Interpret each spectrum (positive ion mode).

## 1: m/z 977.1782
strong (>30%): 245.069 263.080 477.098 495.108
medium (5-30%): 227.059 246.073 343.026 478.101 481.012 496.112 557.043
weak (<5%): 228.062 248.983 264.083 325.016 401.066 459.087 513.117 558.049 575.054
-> No annotation. tR 2.8 min.

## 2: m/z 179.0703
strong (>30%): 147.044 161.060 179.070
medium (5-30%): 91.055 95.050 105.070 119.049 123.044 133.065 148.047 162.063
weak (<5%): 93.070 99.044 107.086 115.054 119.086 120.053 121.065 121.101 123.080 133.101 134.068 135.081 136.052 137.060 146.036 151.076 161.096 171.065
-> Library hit: Coniferyl aldehyde; C10H10O3; [M+H]+; COc1cc(C=CC=O)ccc1O. tR 2.7 min.
Assigned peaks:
  91.055: C7H7+ benzyl/tropylium
  93.070: C7H9+ (C3H2O3 lost)
  95.050: C6H7O+ (C4H4O2 lost)
  105.070: C8H9+ (C2H2O3 lost)
  115.054: C9H7+ (CH2O2 + H2O lost)
  119.049: C8H7O+ (C2H4O2 lost)
  121.065: C8H9O+ (C2H2O2 lost)
  123.044: C7H7O2+ (*c1ccc(O)c(OC)c1)
  123.080: C8H11O+ (C2O2 lost)
  133.065: C9H9O+ (CH2O2 lost)
  135.081: C9H11O+ (CO2 lost)
  137.060: C8H9O2+ (C2H2O lost)
  147.044: C9H7O2+ coumaroyl acylium
  151.076: C9H11O2+ (CO lost)
  161.060: C10H9O2+ (H2O lost)
  179.070: C10H11O3+ precursor

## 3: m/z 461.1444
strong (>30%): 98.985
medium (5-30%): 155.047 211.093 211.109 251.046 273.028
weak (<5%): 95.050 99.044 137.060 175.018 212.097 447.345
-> No confident match or formula. tR 2.8 min.

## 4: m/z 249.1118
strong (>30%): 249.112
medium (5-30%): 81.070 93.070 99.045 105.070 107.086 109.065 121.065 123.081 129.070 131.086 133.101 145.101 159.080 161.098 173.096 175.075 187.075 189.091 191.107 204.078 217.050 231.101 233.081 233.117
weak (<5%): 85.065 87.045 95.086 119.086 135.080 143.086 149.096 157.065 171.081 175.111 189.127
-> Ion formula C14H17O4+; adduct and structure open. tR 2.6 min.
Assigned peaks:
  81.070: C6H9+
  85.065: C5H9O+
  87.045: C4H7O2+
  93.070: C7H9+
  95.086: C7H11+
  99.045: C5H7O2+
  105.070: C8H9+
  107.086: C8H11+
  109.065: C7H9O+
  119.086: C9H11+
  121.065: C8H9O+
  123.081: C8H11O+
  129.070: C10H9+
  131.086: C10H11+
  133.101: C10H13+
  135.080: C9H11O+
  143.086: C11H11+
  145.101: C11H13+
  149.096: C10H13O+
  157.065: C11H9O+ (C3H8O3 lost)
  159.080: C11H11O+ (C3H6O3 lost)
  171.081: C12H11O+ (C2H6O3 lost)
  173.096: C12H13O+ (C2H4O3 lost)
  175.075: C11H11O2+ (C3H6O2 lost)
  175.111: C12H15O+ (C2H2O3 lost)
  187.075: C12H11O2+ (C2H6O2 lost)
  189.091: C12H13O2+ (C2H4O2 lost)
  191.107: C12H15O2+ (C2H2O2 lost)
  204.078: C12H12O3+•
  231.101: C14H15O3+ (H2O lost)
  233.081: C13H13O4+ (CH4 lost)
  249.112: C14H17O4+ precursor

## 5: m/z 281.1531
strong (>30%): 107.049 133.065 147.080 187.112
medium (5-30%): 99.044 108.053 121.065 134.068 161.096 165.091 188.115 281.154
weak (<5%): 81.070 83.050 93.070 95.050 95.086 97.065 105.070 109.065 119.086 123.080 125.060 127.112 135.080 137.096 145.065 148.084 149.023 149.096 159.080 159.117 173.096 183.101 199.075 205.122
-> Ion formula C19H21O2+; adduct and structure open. tR 2.8 min.
Assigned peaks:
  95.050: C6H7O+
  99.044: C5H7O2+
  107.049: C7H7O+
  121.065: C8H9O+
  133.065: C9H9O+
  137.096: C9H13O+
  145.065: C10H9O+
  147.080: C10H11O+
  161.096: C11H13O+
  165.091: C10H13O2+
  187.112: C13H15O+ (C6H6O lost)
  281.154: C19H21O2+ precursor

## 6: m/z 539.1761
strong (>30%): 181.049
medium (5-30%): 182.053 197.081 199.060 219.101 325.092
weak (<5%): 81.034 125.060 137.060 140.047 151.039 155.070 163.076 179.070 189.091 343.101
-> Ion C25H31O13+, likely [M+H]+ of C25H30O13; structure open. tR 2.6 min.
Ranked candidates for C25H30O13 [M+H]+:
  COc1cc(C(=O)CCO)ccc1OC1OC(COC(=O)c2cc(OC)c(O)c(OC)c2)C(O)C(O)C1O (in silico) (9%)
  COc1cc(C(=O)CCOC2OC(COC(=O)c3cc(OC)c(O)c(OC)c3)C(O)C(O)C2O)ccc1O (in silico) (3%)
  none of these (88%)
Assigned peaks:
  151.039: C8H7O3+
  155.070: C8H11O3+
  181.049: C9H9O4+
  197.081: C10H13O4+
  199.060: C9H11O5+
  219.101: C13H15O3+
  325.092: C15H17O8+

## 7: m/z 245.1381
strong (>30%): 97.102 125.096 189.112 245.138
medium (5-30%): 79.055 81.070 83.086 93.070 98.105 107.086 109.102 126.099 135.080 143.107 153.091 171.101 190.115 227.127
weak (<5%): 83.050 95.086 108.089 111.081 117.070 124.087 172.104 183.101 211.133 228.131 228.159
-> Ion formula C12H21O5+; adduct and structure open. tR 2.6 min.
Assigned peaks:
  79.055: C6H7+
  81.070: C6H9+
  83.086: C6H11+
  93.070: C7H9+
  97.102: C7H13+
  107.086: C8H11+
  109.102: C8H13+
  125.096: C8H13O+
  135.080: C9H11O+
  143.107: C8H15O2+
  153.091: C9H13O2+ (C3H8O3 lost)
  171.101: C9H15O3+ (C3H6O2 lost)
  189.112: C9H17O4+ (C3H4O lost)
  245.138: C12H21O5+ precursor

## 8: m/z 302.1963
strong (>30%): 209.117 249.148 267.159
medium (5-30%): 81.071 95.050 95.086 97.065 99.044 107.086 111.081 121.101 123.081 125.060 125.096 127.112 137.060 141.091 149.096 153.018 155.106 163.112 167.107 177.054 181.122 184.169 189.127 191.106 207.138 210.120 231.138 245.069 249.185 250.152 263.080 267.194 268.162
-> Ion C15H28NO5+, likely [M+NH4]+ of C15H24O5; structure open. tR 2.8 min.
Assigned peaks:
  81.071: C6H9+
  95.050: C6H7O+
  95.086: C7H11+
  97.065: C6H9O+
  99.044: C5H7O2+
  107.086: C8H11+
  111.081: C7H11O+
  121.101: C9H13+
  123.081: C8H11O+
  125.060: C7H9O2+
  125.096: C8H13O+
  127.112: C8H15O+
  137.060: C8H9O2+
  141.091: C8H13O2+
  149.096: C10H13O+
  153.018: C7H5O4+
  155.106: C9H15O2+
  163.112: C11H15O+
  167.107: C10H15O2+
  181.122: C11H17O2+
  184.169: C11H22NO+
  189.127: C13H17O+
  191.106: C12H15O2+
  207.138: C13H19O2+ (C2H9NO3 lost)
  209.117: C12H17O3+ (C3H11NO2 lost)
  231.138: C15H19O2+ (H9NO3 lost)
  249.148: C15H21O3+ (2 H2O + NH3 lost)
  267.159: C15H23O4+ (H2O + NH3 lost)

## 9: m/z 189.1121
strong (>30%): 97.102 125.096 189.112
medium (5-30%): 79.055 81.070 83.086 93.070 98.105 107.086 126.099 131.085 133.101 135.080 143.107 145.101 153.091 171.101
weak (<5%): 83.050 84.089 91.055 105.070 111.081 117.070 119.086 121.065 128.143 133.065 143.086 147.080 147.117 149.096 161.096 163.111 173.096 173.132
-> Ion C9H17O4+, likely [M+H]+ of C9H16O4; structure open. Class: Fatty Acyls. tR 2.8 min.
Ranked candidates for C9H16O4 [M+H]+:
  Azelaic acid, O=C(O)CCCCCCCC(=O)O (49%)
  3-ethylheptanedioic acid, CCC(CCCC(=O)O)CC(=O)O (3%)
  3,4-dimethylheptanedioic acid, CC(CCC(=O)O)C(C)CC(=O)O (3%)
  none of these (45%)
Assigned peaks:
  79.055: C6H7+
  81.070: C6H9+
  83.086: C6H11+
  93.070: C7H9+ (C2H8O4 lost)
  97.102: C7H13+ (C2H4O4 lost)
  105.070: C8H9+ (CH8O4 lost)
  107.086: C8H11+ (CH6O4 lost)
  125.096: C8H13O+ (CH2O2 + H2O lost)
  135.080: C9H11O+ (3 H2O lost)
  143.107: C8H15O2+ (CH2O2 lost)
  153.091: C9H13O2+ (2 H2O lost)
  171.101: C9H15O3+ (H2O lost)
  189.112: C9H17O4+ precursor

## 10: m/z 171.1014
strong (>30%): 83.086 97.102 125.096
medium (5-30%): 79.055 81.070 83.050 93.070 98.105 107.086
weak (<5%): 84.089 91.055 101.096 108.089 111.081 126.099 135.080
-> Ion formula C9H15O3+; adduct and structure open. tR 2.8 min.
Assigned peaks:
  79.055: C6H7+ (C3H8O3 lost)
  81.070: C6H9+ (C3H6O3 lost)
  83.050: C5H7O+ (C4H8O2 lost)
  83.086: C6H11+ (C3H4O3 lost)
  93.070: C7H9+ (C2H6O3 lost)
  97.102: C7H13+ (C2H2O3 lost)
  107.086: C8H11+ (CH2O2 + H2O lost)
  125.096: C8H13O+ (CH2O2 lost)

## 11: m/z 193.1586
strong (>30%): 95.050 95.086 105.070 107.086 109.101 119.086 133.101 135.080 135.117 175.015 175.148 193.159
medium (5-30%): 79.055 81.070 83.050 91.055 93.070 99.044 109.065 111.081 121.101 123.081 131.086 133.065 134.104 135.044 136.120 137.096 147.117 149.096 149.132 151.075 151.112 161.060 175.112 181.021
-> Ion formula C13H21O+; adduct and structure open. tR 2.7 min.
Ranked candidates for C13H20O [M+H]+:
  Ionone, CC(=O)C=CC1C(C)=CCCC1(C)C (12%)
  none of these (88%)
Assigned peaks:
  79.055: C6H7+
  81.070: C6H9+
  83.050: C5H7O+
  91.055: C7H7+
  93.070: C7H9+
  95.050: C6H7O+ (C7H14 lost)
  95.086: C7H11+ (C6H10O lost)
  105.070: C8H9+ (C5H12O lost)
  107.086: C8H11+ (C5H10O lost)
  109.065: C7H9O+ (C6H12 lost)
  109.101: C8H13+ (C5H8O lost)
  111.081: C7H11O+ (C6H10 lost)
  119.086: C9H11+ (C4H10O lost)
  121.101: C9H13+ (C4H8O lost)
  123.081: C8H11O+ (C5H10 lost)
  131.086: C10H11+ (C3H10O lost)
  133.101: C10H13+ (C3H8O lost)
  135.080: C9H11O+ (C4H10 lost)
  135.117: C10H15+ (C3H6O lost)
  137.096: C9H13O+ (C4H8 lost)
  147.117: C11H15+ (C2H6O lost)
  149.096: C10H13O+ (C3H8 lost)
  149.132: C11H17+ (C2H4O lost)
  151.112: C10H15O+ (C3H6 lost)
  175.148: C13H19+ (H2O lost)
  193.159: C13H21O+ precursor

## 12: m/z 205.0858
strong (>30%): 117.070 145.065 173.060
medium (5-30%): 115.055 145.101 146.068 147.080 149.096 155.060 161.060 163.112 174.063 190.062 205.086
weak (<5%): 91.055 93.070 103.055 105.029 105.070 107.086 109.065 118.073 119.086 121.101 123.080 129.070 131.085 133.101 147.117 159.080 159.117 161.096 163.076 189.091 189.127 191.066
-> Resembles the [M+H-H2O]+ spectrum of Sinapyl alcohol (COc1cc(C=CCO)cc(OC)c1O, m/z 193.0859); the precursor differs by +C. That gives C12H13O3+. The link is tentative. tR 2.7 min.
Assigned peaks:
  91.055: C7H7+
  93.070: C7H9+
  103.055: C8H7+
  105.070: C8H9+
  107.086: C8H11+ (C4H2O3 lost)
  109.065: C7H9O+ (C5H4O2 lost)
  115.055: C9H7+ (C3H6O3 lost)
  117.070: C9H9+ (C3H4O3 lost)
  119.086: C9H11+ (C3H2O3 lost)
  121.101: C9H13+ (C3O3 lost)
  129.070: C10H9+ (C2H4O3 lost)
  131.085: C10H11+ (C2H2O3 lost)
  133.101: C10H13+ (C2O3 lost)
  145.065: C10H9O+ (C2H4O2 lost)
  147.080: C10H11O+ (C2H2O2 lost)
  161.060: C10H9O2+ (C2H4O lost)
  173.060: C11H9O2+ (CH4O lost)
  190.062: C11H10O3+•
  205.086: C12H13O3+ precursor

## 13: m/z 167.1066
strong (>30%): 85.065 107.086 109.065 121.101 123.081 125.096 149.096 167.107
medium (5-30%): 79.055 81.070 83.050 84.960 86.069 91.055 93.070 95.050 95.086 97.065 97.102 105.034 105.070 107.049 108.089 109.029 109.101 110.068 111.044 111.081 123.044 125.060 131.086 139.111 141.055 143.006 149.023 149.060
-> Ion formula C10H15O2+; adduct and structure open. tR 2.7 min.
Assigned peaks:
  79.055: C6H7+ (C4H8O2 lost)
  81.070: C6H9+ (C4H6O2 lost)
  83.050: C5H7O+ (C5H8O lost)
  85.065: C5H9O+ (C5H6O lost)
  91.055: C7H7+ (C3H8O2 lost)
  93.070: C7H9+ (C3H6O2 lost)
  95.050: C6H7O+ (C4H8O lost)
  95.086: C7H11+ (C3H4O2 lost)
  97.065: C6H9O+ (C4H6O lost)
  97.102: C7H13+ (C3H2O2 lost)
  105.034: C7H5O+ (C3H10O lost)
  105.070: C8H9+ (C2H6O2 lost)
  107.049: C7H7O+ (C3H8O lost)
  107.086: C8H11+ (C2H4O2 lost)
  109.029: C6H5O2+ (C4H10 lost)
  109.065: C7H9O+ (C3H6O lost)
  109.101: C8H13+ (C2H2O2 lost)
  111.044: C6H7O2+ (C4H8 lost)
  111.081: C7H11O+ (C3H4O lost)
  121.101: C9H13+ (CH2O2 lost)
  123.044: C7H7O2+ (C3H8 lost)
  123.081: C8H11O+ (C2H4O lost)
  125.060: C7H9O2+ (C3H6 lost)
  125.096: C8H13O+ (C2H2O lost)
  131.086: C10H11+ (2 H2O lost)
  139.111: C9H15O+ (CO lost)
  149.096: C10H13O+ (H2O lost)
  167.107: C10H15O2+ precursor

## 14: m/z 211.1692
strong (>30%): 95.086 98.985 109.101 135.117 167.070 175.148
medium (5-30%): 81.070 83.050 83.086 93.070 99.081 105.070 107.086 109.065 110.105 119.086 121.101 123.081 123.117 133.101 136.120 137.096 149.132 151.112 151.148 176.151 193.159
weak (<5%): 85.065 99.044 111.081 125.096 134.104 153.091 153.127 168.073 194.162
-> Ion formula C13H23O2+; adduct and structure open. tR 2.7 min.
Assigned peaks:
  81.070: C6H9+
  83.050: C5H7O+
  83.086: C6H11+
  85.065: C5H9O+
  93.070: C7H9+
  95.086: C7H11+
  99.044: C5H7O2+
  99.081: C6H11O+
  105.070: C8H9+
  107.086: C8H11+
  109.065: C7H9O+
  109.101: C8H13+
  111.081: C7H11O+
  121.101: C9H13+ (C4H10O2 lost)
  123.081: C8H11O+ (C5H12O lost)
  123.117: C9H15+ (C4H8O2 lost)
  125.096: C8H13O+ (C5H10O lost)
  133.101: C10H13+ (C3H10O2 lost)
  135.117: C10H15+ (C3H8O2 lost)
  137.096: C9H13O+ (C4H10O lost)
  149.132: C11H17+ (C2H6O2 lost)
  151.112: C10H15O+ (C3H8O lost)
  151.148: C11H19+ (C2H4O2 lost)
  153.091: C9H13O2+ (C4H10 lost)
  175.148: C13H19+ (2 H2O lost)
  193.159: C13H21O+ (H2O lost)

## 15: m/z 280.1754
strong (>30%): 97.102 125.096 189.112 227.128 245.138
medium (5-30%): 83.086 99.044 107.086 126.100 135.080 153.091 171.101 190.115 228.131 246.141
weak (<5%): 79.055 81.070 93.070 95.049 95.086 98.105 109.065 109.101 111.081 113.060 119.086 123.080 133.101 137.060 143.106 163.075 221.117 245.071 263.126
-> Ion C12H26NO6+, likely [M+NH4]+ of C12H22O6; structure open. tR 2.7 min.
Assigned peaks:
  83.086: C6H11+
  93.070: C7H9+
  97.102: C7H13+
  99.044: C5H7O2+
  107.086: C8H11+
  125.096: C8H13O+
  135.080: C9H11O+
  137.060: C8H9O2+
  153.091: C9H13O2+
  171.101: C9H15O3+
  189.112: C9H17O4+ (C3H9NO2 lost)
  227.128: C12H19O4+ (2 H2O + NH3 lost)
  245.138: C12H21O5+ (H2O + NH3 lost)

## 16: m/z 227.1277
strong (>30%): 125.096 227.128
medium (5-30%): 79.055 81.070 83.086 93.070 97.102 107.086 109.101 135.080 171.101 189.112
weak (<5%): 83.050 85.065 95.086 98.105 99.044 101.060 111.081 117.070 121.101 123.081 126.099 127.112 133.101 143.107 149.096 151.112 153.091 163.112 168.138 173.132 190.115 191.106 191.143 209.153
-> Ion formula C12H19O4+; adduct and structure open. tR 2.7 min.
Assigned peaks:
  79.055: C6H7+
  81.070: C6H9+
  83.050: C5H7O+
  83.086: C6H11+
  85.065: C5H9O+
  93.070: C7H9+
  95.086: C7H11+
  97.102: C7H13+
  99.044: C5H7O2+
  101.060: C5H9O2+
  107.086: C8H11+
  109.101: C8H13+
  111.081: C7H11O+
  121.101: C9H13+
  123.081: C8H11O+
  125.096: C8H13O+
  127.112: C8H15O+
  133.101: C10H13+ (C2H6O4 lost)
  135.080: C9H11O+ (C3H8O3 lost)
  143.107: C8H15O2+ (C4H4O2 lost)
  151.112: C10H15O+ (C2H4O3 lost)
  153.091: C9H13O2+ (C3H6O2 lost)
  163.112: C11H15O+ (CH2O2 + H2O lost)
  171.101: C9H15O3+ (C3H4O lost)
  189.112: C9H17O4+ (C3H2 lost)
  227.128: C12H19O4+ precursor

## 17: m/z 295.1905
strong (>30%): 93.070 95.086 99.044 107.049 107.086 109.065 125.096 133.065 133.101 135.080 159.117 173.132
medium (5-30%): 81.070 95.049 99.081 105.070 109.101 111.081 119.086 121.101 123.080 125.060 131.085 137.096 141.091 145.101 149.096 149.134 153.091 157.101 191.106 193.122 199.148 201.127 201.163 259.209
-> Ion C17H27O4+, likely [M+H]+ of C17H26O4; structure open. tR 2.8 min.
Assigned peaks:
  81.070: C6H9+
  93.070: C7H9+
  95.049: C6H7O+
  95.086: C7H11+
  99.044: C5H7O2+
  99.081: C6H11O+
  105.070: C8H9+
  107.049: C7H7O+
  107.086: C8H11+
  109.065: C7H9O+
  109.101: C8H13+
  111.081: C7H11O+
  119.086: C9H11+
  121.101: C9H13+
  123.080: C8H11O+
  125.060: C7H9O2+
  125.096: C8H13O+
  131.085: C10H11+
  133.065: C9H9O+
  133.101: C10H13+
  135.080: C9H11O+
  137.096: C9H13O+
  141.091: C8H13O2+
  145.101: C11H13+
  149.096: C10H13O+
  153.091: C9H13O2+
  157.101: C12H13+
  159.117: C12H15+
  173.132: C13H17+
  191.106: C12H15O2+
  193.122: C12H17O2+
  199.148: C15H19+ (C2H8O4 lost)
  201.127: C14H17O+ (C3H10O3 lost)
  201.163: C15H21+ (C2H6O4 lost)

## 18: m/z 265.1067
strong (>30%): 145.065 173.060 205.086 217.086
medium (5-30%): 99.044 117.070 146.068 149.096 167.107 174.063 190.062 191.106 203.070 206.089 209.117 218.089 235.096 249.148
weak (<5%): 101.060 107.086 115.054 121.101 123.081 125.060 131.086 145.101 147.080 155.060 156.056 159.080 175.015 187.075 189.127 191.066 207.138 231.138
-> Ion formula C14H17O5+; adduct and structure open. tR 2.7 min.
Assigned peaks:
  99.044: C5H7O2+
  117.070: C9H9+
  145.065: C10H9O+
  149.096: C10H13O+
  167.107: C10H15O2+ (C4H2O3 lost)
  173.060: C11H9O2+ (C3H8O3 lost)
  190.062: C11H10O3+•
  191.106: C12H15O2+ (C2H2O3 lost)
  203.070: C12H11O3+ (C2H6O2 lost)
  205.086: C12H13O3+ (C2H4O2 lost)
  209.117: C12H17O3+ (C2O2 lost)
  217.086: C13H13O3+ (CH4O2 lost)
  235.096: C13H15O4+ (CH2O lost)

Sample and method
Source given for the study: environmental samples
Mass spectrometer: Q-Exactive
Preparation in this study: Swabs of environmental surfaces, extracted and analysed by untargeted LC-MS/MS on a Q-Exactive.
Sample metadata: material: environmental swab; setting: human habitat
Title: MS Human Habitat Group 2
Tags: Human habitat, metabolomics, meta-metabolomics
